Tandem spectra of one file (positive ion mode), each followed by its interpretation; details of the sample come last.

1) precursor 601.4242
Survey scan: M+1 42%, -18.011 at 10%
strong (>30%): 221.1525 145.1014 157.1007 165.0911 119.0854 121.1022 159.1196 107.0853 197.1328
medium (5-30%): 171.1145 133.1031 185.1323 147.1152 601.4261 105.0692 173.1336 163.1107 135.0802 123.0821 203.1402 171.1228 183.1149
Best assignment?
Ion formula C40H57O4+; adduct and structure open. Class: Prenol lipids. Confidence 1.00. Retention time: 160 s. Energy setting: 20.
Peaks:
- 105.0692: C8H9+
- 107.0853: C8H11+
- 119.0854: C9H11+
- 121.1022: C9H13+
- 123.0821: C8H11O+
- 133.1031: C10H13+
- 135.0802: C9H11O+
- 145.1014: C11H13+
- 147.1152: C11H15+
- 157.1007: C12H13+
- 163.1107: C11H15O+
- 165.0911: C10H13O2+
- 173.1336: C13H17+
- 183.1149: C14H15+
- 185.1323: C14H17+
- 197.1328: C15H17+
- 221.1525: C14H21O2+
- 601.4261: C40H57O4+ precursor

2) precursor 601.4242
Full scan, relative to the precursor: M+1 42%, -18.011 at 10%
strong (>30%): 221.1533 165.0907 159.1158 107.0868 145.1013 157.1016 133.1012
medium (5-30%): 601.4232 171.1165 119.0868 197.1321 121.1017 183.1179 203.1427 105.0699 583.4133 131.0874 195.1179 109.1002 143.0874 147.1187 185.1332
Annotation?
Ion formula C40H57O4+; adduct and structure open. Class: Prenol lipids. Confidence 1.00. Retention time: 161 s. Energy setting: 20.
Peaks:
- 105.0699: C8H9+
- 107.0868: C8H11+
- 109.1002: C8H13+
- 119.0868: C9H11+
- 121.1017: C9H13+
- 131.0874: C10H11+
- 133.1012: C10H13+
- 143.0874: C11H11+
- 145.1013: C11H13+
- 147.1187: C11H15+
- 157.1016: C12H13+
- 159.1158: C12H15+
- 165.0907: C10H13O2+
- 171.1165: C13H15+
- 183.1179: C14H15+
- 185.1332: C14H17+
- 195.1179: C15H15+
- 197.1321: C15H17+
- 203.1427: C14H19O+
- 221.1533: C14H21O2+
- 583.4133: C40H55O3+
- 601.4232: C40H57O4+ precursor

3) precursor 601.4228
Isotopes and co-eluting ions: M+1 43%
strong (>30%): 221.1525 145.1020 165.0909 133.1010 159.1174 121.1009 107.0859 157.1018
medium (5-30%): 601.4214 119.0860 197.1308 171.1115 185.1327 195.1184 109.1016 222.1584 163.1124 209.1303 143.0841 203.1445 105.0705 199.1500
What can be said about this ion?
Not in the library, but it fragments like Antheraxanthin (CC(C=CC=C(C)C=CC1=C(C)CC(O)CC1(C)C)=CC=CC=C(C)C=CC=C(C)C=CC12OC1(C)CC(O)CC2(C)C) offset by +15.9949 = +O. Formula C40H56O4, [M+H]+. The scaffold is a hypothesis. Retention time: 161 s. Energy setting: 20.
Peaks:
- 105.0705: C8H9+
- 107.0859: C8H11+
- 109.1016: C8H13+
- 119.0860: C9H11+
- 121.1009: C9H13+
- 133.1010: C10H13+
- 143.0841: C11H11+
- 145.1020: C11H13+
- 157.1018: C12H13+
- 159.1174: C12H15+
- 163.1124: C11H15O+
- 165.0909: C10H13O2+
- 185.1327: C14H17+
- 195.1184: C15H15+
- 197.1308: C15H17+
- 199.1500: C15H19+
- 203.1445: C14H19O+
- 209.1303: C16H17+
- 221.1525: C14H21O2+
- 601.4214: C40H57O4+ precursor

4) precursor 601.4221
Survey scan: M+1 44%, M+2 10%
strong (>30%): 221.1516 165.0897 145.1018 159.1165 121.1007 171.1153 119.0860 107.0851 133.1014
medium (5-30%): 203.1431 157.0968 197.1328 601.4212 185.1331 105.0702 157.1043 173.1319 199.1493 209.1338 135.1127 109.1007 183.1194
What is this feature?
Ion formula C40H57O4+; adduct and structure open. Class: Prenol lipids. Confidence 1.00. Retention time: 162 s. Energy setting: 20.
Peaks:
- 105.0702: C8H9+
- 107.0851: C8H11+
- 109.1007: C8H13+
- 119.0860: C9H11+
- 121.1007: C9H13+
- 133.1014: C10H13+
- 145.1018: C11H13+
- 159.1165: C12H15+
- 165.0897: C10H13O2+
- 171.1153: C13H15+
- 173.1319: C13H17+
- 185.1331: C14H17+
- 197.1328: C15H17+
- 199.1493: C15H19+
- 203.1431: C14H19O+
- 209.1338: C16H17+
- 221.1516: C14H21O2+
- 601.4212: C40H57O4+ precursor

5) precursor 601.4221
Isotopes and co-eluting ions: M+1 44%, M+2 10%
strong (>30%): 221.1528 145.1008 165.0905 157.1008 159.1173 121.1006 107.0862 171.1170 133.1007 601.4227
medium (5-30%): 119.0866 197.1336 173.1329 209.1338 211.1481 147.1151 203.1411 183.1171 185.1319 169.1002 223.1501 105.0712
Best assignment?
Ion formula C40H57O4+; adduct and structure open. Class: Prenol lipids. Confidence 1.00. Retention time: 162 s. Energy setting: 20.
Peaks:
- 105.0712: C8H9+
- 107.0862: C8H11+
- 119.0866: C9H11+
- 121.1006: C9H13+
- 133.1007: C10H13+
- 145.1008: C11H13+
- 147.1151: C11H15+
- 157.1008: C12H13+
- 159.1173: C12H15+
- 165.0905: C10H13O2+
- 169.1002: C13H13+
- 171.1170: C13H15+
- 173.1329: C13H17+
- 183.1171: C14H15+
- 185.1319: C14H17+
- 197.1336: C15H17+
- 203.1411: C14H19O+
- 209.1338: C16H17+
- 211.1481: C16H19+
- 221.1528: C14H21O2+
- 223.1501: C17H19+
- 601.4227: C40H57O4+ precursor

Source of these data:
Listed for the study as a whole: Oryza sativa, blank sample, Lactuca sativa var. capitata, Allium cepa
MS platform: Waters Xevo G2 Q-Tof
Sample: growth med: soil (Bonsol II, promix and vermiculite); tissue: leaf, stem; cultivar: Early income
Dataset: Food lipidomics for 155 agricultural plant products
